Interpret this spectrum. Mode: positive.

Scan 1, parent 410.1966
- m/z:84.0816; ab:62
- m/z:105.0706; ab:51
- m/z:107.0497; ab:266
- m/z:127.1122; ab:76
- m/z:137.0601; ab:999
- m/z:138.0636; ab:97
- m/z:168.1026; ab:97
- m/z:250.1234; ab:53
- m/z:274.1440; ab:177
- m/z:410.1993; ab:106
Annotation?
Composition C24H28NO5+; not identified further. Confidence 0.93. Retention 569 s.

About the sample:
Sample origin: Cyrtopodium glutiniferum
MS platform: Q Exactive Plus
Study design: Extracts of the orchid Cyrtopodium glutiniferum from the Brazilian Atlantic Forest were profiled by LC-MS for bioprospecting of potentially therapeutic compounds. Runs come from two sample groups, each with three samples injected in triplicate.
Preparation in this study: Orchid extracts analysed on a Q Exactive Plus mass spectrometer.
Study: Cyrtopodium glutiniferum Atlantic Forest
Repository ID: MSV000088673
